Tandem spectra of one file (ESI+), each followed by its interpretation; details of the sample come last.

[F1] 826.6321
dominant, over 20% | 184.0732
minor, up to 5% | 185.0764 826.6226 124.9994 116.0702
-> Ion C47H89NO8P+, likely [M+H]+ of C47H88NO8P; structure open. Class: Glycerophospholipids. Observed at 15.2 min. Collision energy 30.
Peak formulas, by exact mass: m/z 184.0732 C5H15NO4P+ | m/z 826.6226 C47H89NO8P+ (precursor)

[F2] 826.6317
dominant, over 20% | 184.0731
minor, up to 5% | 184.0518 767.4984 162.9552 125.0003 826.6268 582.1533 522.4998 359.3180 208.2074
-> The ion is C47H89NO8P+. Observed at 15.3 min. Collision energy 30.
Peak formulas, by exact mass: m/z 184.0731 C5H15NO4P+ | m/z 826.6268 C47H89NO8P+ (precursor)

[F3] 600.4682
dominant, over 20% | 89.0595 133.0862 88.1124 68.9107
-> The ion is C30H66NO10+. Observed at 15.4 min. Collision energy 30.
Peak formulas, by exact mass: m/z 89.0595 C4H9O2+ | m/z 133.0862 C6H13O3+

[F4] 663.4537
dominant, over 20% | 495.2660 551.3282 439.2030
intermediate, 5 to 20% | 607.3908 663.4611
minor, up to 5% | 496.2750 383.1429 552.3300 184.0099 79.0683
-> Level 2: Tris(2,4-di-tert-butylphenyl)phosphate | C42H63O4P | [M+H]+ | CC(C)(C)c1ccc(OP(=O)(Oc2ccc(C(C)(C)C)cc2C(C)(C)C)Oc2ccc(C(C)(C)C)cc2C(C)(C)C)c(C(C)(C)C)c1 A positional isomer or stereoisomer could give the same spectrum. Belongs to Organic acids and derivatives > Organic phosphoric acids and derivatives. Observed at 15.2 min. Collision energy 30.
Peak formulas, by exact mass: m/z 439.2030 C26H32O4P+ | m/z 495.2660 C30H40O4P+ | m/z 551.3282 C34H48O4P+ | m/z 607.3908 C38H56O4P+ (C4H8 lost)

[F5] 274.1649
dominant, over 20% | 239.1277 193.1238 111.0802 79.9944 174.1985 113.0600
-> Ion C13H24NO5+, likely [M+NH4]+ of C13H20O5; structure open. Observed at 15.3 min. Collision energy 30.
Peak formulas, by exact mass: m/z 111.0802 C7H11O+ | m/z 113.0600 C6H9O2+ | m/z 239.1277 C13H19O4+ (H2O + NH3 lost)

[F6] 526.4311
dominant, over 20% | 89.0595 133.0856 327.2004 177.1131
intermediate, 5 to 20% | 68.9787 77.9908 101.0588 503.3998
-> Ion C27H60NO8+, likely [M+NH4]+ of C27H56O8; structure open. Class: Organooxygen compounds. Observed at 15.4 min. Collision energy 30.
Peak formulas, by exact mass: m/z 101.0588 C5H9O2+ | m/z 327.2004 C14H31O8+
Possible structures for C27H56O8 [M+NH4]+ (probability): 0.19 CCCCCCCCCCCCCOCCOCCOCCOCCOCCOCCOCCO | 0.10 CCCCCCCCCCCC(C)OCCOCCOCCOCCOCCOCCOCCO (in silico) | 0.71 none of these

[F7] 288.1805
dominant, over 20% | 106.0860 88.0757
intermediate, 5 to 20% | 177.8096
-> The ion is C14H26NO5+. Observed at 15.3 min. Collision energy 30.
Peak formulas, by exact mass: m/z 88.0757 C4H10NO+ | m/z 106.0860 C4H12NO2+

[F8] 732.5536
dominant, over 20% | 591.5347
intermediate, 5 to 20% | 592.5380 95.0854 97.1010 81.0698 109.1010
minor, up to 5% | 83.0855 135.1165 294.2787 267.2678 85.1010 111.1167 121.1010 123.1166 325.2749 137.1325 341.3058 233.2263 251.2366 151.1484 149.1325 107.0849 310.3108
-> [M+H]+ of PE 35:1, C40H78NO8P (rule-based lipid annotation). Only the total of carbons and double bonds is known. Observed at 15.3 min. Collision energy 30.
Peak formulas, by exact mass: m/z 81.0698 C6H9+ | m/z 83.0855 C6H11+ | m/z 95.0854 C7H11+ | m/z 97.1010 C7H13+ | m/z 109.1010 C8H13+ | m/z 591.5347 C38H71O4+

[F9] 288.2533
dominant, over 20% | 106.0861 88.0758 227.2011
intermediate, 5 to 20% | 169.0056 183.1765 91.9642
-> Lauryl diethanolamide, CCCCCCCCCCCC(=O)N(CCO)CCO or a close isomer (C16H33NO3, [M+H]+). Observed at 15.4 min. Collision energy 30.
Peak formulas, by exact mass: m/z 88.0758 C4H10NO+ | m/z 106.0861 C4H12NO2+ | m/z 227.2011 C14H27O2+ (C2H7NO lost)
Possible structures for C16H33NO3 [M+H]+ (probability): 0.16 Lauryl diethanolamide, CCCCCCCCCCCC(=O)N(CCO)CCO | 0.84 none of these

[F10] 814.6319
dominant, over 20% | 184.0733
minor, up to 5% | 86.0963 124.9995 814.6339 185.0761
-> Ion C46H89NO8P+, likely [M+H]+ of C46H88NO8P; structure open. Class: Glycerophospholipids. Observed at 15.2 min. Collision energy 30.
Peak formulas, by exact mass: m/z 184.0733 C5H15NO4P+ | m/z 814.6339 C46H89NO8P+ (precursor)

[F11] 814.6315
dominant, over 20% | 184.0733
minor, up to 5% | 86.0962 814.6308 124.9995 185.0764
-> Ion C46H89NO8P+, likely [M+H]+ of C46H88NO8P; structure open. Class: Glycerophospholipids. Observed at 15.3 min. Collision energy 30.
Peak formulas, by exact mass: m/z 184.0733 C5H15NO4P+ | m/z 814.6308 C46H89NO8P+ (precursor)

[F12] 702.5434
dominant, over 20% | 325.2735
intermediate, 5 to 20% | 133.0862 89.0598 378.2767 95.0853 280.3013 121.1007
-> The ion is C39H77NO7P+. Class: Glycerophospholipids. Observed at 15.3 min. Collision energy 30.
Peak formulas, by exact mass: m/z 95.0853 C7H11+ | m/z 121.1007 C9H13+ | m/z 325.2735 C20H37O3+ | m/z 378.2767 C19H41NO4P+

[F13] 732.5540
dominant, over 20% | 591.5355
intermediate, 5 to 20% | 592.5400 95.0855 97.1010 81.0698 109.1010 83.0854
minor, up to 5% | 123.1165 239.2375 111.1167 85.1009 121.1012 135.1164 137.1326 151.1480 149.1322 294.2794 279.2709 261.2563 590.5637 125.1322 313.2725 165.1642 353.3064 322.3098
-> Lipid: PE 35:1 (C40H78NO8P, [M+H]+). Sum composition; the individual chains are not resolved. Observed at 15.2 min. Collision energy 30.
Peak formulas, by exact mass: m/z 81.0698 C6H9+ | m/z 83.0854 C6H11+ | m/z 95.0855 C7H11+ | m/z 97.1010 C7H13+ | m/z 109.1010 C8H13+ | m/z 123.1165 C9H15+ | m/z 591.5355 C38H71O4+

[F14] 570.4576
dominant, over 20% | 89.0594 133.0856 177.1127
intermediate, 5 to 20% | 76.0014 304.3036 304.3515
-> Ion C29H64NO9+, likely [M+NH4]+ of C29H60O9; structure open. Class: Organooxygen compounds. Observed at 15.4 min. Collision energy 30.
Peak formulas, by exact mass: m/z 89.0594 C4H9O2+ | m/z 133.0856 C6H13O3+ | m/z 177.1127 C8H17O4+
Possible structures for C29H60O9 [M+NH4]+ (probability): 0.26 CCCCCCCCCCCC(C)OCCOCCOCCOCCOCCOCCOCCOCCO | 0.14 CCCCCCCCCCCCCOCCOCCOCCOCCOCCOCCOCCOCCO | 0.04 CCCCCCCCCCC(CC)OCCOCCOCCOCCOCCOCCOCCOCCO (in silico) | 0.03 CCCCCCC(CCCCCC)OCCOCCOCCOCCOCCOCCOCCOCCO (in silico) | 0.53 none of these

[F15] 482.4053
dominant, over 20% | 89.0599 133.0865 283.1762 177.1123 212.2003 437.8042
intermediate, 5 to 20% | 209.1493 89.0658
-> The ion is C25H56NO7+. Observed at 15.4 min. Collision energy 30.
Peak formulas, by exact mass: m/z 212.2003 C13H26NO+

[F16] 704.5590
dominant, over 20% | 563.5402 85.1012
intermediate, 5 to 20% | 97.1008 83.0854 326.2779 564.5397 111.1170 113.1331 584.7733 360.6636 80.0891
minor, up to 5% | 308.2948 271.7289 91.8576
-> The ion is C39H79NO7P+. Class: Glycerophospholipids. Observed at 15.3 min. Collision energy 30.
Peak formulas, by exact mass: m/z 83.0854 C6H11+ | m/z 85.1012 C6H13+ | m/z 97.1008 C7H13+ | m/z 111.1170 C8H15+ | m/z 113.1331 C8H17+ | m/z 308.2948 C20H38NO+ | m/z 563.5402 C37H71O3+

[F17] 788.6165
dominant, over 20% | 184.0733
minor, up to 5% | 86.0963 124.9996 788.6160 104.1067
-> Ion C44H87NO8P+, likely [M+H]+ of C44H86NO8P; structure open. Class: Glycerophospholipids. Observed at 15.3 min. Collision energy 30.
Peak formulas, by exact mass: m/z 184.0733 C5H15NO4P+ | m/z 788.6160 C44H87NO8P+ (precursor)

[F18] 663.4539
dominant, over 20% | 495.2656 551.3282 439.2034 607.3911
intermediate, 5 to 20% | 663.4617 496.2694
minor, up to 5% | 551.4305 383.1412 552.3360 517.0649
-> Tris(2,4-di-tert-butylphenyl)phosphate, C42H63O4P, [M+H]+, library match (level 2). SMILES CC(C)(C)c1ccc(OP(=O)(Oc2ccc(C(C)(C)C)cc2C(C)(C)C)Oc2ccc(C(C)(C)C)cc2C(C)(C)C)c(C(C)(C)C)c1. Observed at 15.3 min. Collision energy 30.
Peak formulas, by exact mass: m/z 383.1412 C22H24O4P+ | m/z 439.2034 C26H32O4P+ | m/z 495.2656 C30H40O4P+ | m/z 551.3282 C34H48O4P+ | m/z 607.3911 C38H56O4P+ (C4H8 lost)

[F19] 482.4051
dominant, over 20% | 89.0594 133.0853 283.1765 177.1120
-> Ion C25H56NO7+, likely [M+NH4]+ of C25H52O7; structure open. Class: Organooxygen compounds. Observed at 15.3 min. Collision energy 30.
Possible structures for C25H52O7 [M+NH4]+ (probability): 0.28 CCCCCCCCCCCCCOCCOCCOCCOCCOCCOCCO | 0.06 CCCCCCCCCCCC(C)OCCOCCOCCOCCOCCOCCO (in silico) | 0.66 none of these

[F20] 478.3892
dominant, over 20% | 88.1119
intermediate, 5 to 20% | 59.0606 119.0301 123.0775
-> The ion is C29H52NO4+. Class: Steroids and steroid derivatives. Observed at 15.3 min. Collision energy 30.
Peak formulas, by exact mass: m/z 88.1119 C5H14N+

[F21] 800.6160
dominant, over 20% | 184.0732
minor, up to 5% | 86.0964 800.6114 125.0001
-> Ion C45H87NO8P+, likely [M+H]+ of C45H86NO8P; structure open. Class: Glycerophospholipids. Observed at 15.2 min. Collision energy 30.
Peak formulas, by exact mass: m/z 184.0732 C5H15NO4P+ | m/z 800.6114 C45H87NO8P+ (precursor)

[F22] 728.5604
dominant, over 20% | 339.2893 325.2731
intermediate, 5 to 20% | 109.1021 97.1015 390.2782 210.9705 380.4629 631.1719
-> The ion is C41H79NO7P+. Class: Glycerophospholipids. Observed at 15.3 min. Collision energy 30.
Peak formulas, by exact mass: m/z 97.1015 C7H13+ | m/z 325.2731 C20H37O3+ | m/z 339.2893 C21H39O3+ | m/z 390.2782 C27H36NO+

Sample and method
Organism or sample type: Caenorhabditis elegans
Acquired on: Thermo Orbitrap ID-X Tribrid
Material: whole worms (day 1 adults)
Method: positive mode lipidomics, C18
Genotype: osm-8(dr170) mutant
Medium: NGM plates with OP50, 51 mM NaCl
Time: day 1 adult
Sample metadata: sample source: C.Elegans tissue
Data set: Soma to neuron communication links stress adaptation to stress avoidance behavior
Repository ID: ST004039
